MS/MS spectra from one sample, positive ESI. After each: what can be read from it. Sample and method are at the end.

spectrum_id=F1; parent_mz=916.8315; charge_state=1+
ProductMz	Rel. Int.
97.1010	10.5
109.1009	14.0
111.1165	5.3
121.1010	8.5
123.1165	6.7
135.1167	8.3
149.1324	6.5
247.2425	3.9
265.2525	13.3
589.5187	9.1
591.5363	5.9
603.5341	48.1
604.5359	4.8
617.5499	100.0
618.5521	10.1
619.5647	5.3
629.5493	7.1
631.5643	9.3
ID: Level 3: TG 55:3 | C58H106O6 | [M+NH4]+. It comes off at 21.2 min. Collision energy 30.
Peak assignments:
631.5643: C41H75O4+
629.5493: C41H73O4+
619.5647: C40H75O4+
617.5499: C40H73O4+
603.5341: C39H71O4+
589.5187: C38H69O4+
265.2525: C18H33O+
149.1324: C11H17+
135.1167: C10H15+
123.1165: C9H15+
121.1010: C9H13+
111.1165: C8H15+
109.1009: C8H13+
97.1010: C7H13+

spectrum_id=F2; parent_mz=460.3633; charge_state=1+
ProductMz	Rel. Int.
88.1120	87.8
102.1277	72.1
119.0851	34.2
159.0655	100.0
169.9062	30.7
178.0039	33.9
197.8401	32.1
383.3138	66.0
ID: Composition C25H50NO6+; not identified further. (p = 0.96). It comes off at 21.2 min. Collision energy 30.
Peak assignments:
383.3138: C23H43O4+ (C2H7NO2 lost)
159.0655: C7H11O4+
119.0851: C9H11+

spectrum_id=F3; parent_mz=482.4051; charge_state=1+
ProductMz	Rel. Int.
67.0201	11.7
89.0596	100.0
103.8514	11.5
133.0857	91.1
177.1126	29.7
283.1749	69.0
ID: Ion C25H56NO7+, likely [M+NH4]+ of C25H52O7; structure open. (p = 0.93). It comes off at 21.2 min. Collision energy 30.
Possible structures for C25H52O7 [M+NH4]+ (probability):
CCCCCCCCCCCCCOCCOCCOCCOCCOCCOCCO 0.28
CCCCCCCCCCCC(C)OCCOCCOCCOCCOCCOCCO (in silico) 0.06
other 0.66
Peak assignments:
283.1749: C12H27O7+ (C13H29N lost)

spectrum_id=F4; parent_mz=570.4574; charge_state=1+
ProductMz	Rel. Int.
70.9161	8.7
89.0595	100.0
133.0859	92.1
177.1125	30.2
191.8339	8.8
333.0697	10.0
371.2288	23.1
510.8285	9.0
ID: Ion C29H64NO9+, likely [M+NH4]+ of C29H60O9; structure open. (p = 0.94). It comes off at 21.2 min. Collision energy 30.
Possible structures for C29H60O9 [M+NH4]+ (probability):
CCCCCCCCCCCC(C)OCCOCCOCCOCCOCCOCCOCCOCCO 0.26
CCCCCCCCCCCCCOCCOCCOCCOCCOCCOCCOCCOCCO 0.14
CCCCCCCCCCC(CC)OCCOCCOCCOCCOCCOCCOCCOCCO (in silico) 0.04
CCCCCCC(CCCCCC)OCCOCCOCCOCCOCCOCCOCCOCCO (in silico) 0.03
other 0.53
Peak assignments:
177.1125: C8H17O4+
133.0859: C6H13O3+
89.0595: C4H9O2+

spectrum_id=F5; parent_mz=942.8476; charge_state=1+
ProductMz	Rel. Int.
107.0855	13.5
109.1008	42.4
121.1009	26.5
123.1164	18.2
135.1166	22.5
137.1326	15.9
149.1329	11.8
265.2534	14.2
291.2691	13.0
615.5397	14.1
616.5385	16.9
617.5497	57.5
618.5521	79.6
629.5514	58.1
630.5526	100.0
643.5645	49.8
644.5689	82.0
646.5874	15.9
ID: Lipid: TG 57:4 (C60H108O6, [M+NH4]+). It comes off at 21.2 min. Collision energy 30.
Peak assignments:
646.5874: C42H78O4+•
643.5645: C42H75O4+
617.5497: C40H73O4+
149.1329: C11H17+
137.1326: C10H17+
135.1166: C10H15+
123.1164: C9H15+
121.1009: C9H13+
109.1008: C8H13+
107.0855: C8H11+

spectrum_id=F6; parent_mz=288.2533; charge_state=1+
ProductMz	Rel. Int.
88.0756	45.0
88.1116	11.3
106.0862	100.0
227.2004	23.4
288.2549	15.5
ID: [M+H]+ of C16H33NO3: Lauryl diethanolamide, CCCCCCCCCCCC(=O)N(CCO)CCO, or an isomer much like it. Likely class: Fatty Acyls. (p = 0.99). It comes off at 21.2 min. Collision energy 30.
Possible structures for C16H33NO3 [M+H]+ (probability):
Lauryl diethanolamide, CCCCCCCCCCCC(=O)N(CCO)CCO 0.16
other 0.84
Peak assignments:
288.2549: C16H34NO3+ precursor
227.2004: C14H27O2+ (C2H7NO lost)
106.0862: C4H12NO2+ (C12H22O lost)
88.1116: C5H14N+
88.0756: C4H10NO+

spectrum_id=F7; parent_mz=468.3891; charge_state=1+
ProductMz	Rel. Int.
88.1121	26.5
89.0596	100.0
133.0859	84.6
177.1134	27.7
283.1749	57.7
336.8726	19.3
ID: Composition C24H54NO7+; not identified further. Likely class: Organooxygen compounds. (p = 0.93). It comes off at 21.2 min. Collision energy 30.
Peak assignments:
283.1749: C12H27O7+ (C12H27N lost)

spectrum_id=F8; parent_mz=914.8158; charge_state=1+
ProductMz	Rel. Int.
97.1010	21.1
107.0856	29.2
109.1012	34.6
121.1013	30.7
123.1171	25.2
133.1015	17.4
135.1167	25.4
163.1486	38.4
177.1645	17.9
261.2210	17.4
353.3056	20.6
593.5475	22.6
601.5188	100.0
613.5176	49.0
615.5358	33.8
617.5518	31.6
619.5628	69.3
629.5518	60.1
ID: Ion C58H108NO6+, likely [M+NH4]+ of C58H104O6; structure open. Likely class: Glycerolipids. (p = 0.99). It comes off at 21.2 min. Collision energy 30.
Peak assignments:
613.5176: C40H69O4+
601.5188: C39H69O4+
593.5475: C38H73O4+
261.2210: C18H29O+
163.1486: C12H19+
135.1167: C10H15+
133.1015: C10H13+
123.1171: C9H15+
121.1013: C9H13+
109.1012: C8H13+
107.0856: C8H11+
97.1010: C7H13+

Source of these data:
Sample origin: Caenorhabditis elegans
Mass spectrometer: Thermo Orbitrap ID-X Tribrid
Material: whole worms (day 1 adults)
Time: day 1 adult
Method: positive mode lipidomics, C18
Medium: NGM plates with OP50, 51 mM NaCl
Genotype: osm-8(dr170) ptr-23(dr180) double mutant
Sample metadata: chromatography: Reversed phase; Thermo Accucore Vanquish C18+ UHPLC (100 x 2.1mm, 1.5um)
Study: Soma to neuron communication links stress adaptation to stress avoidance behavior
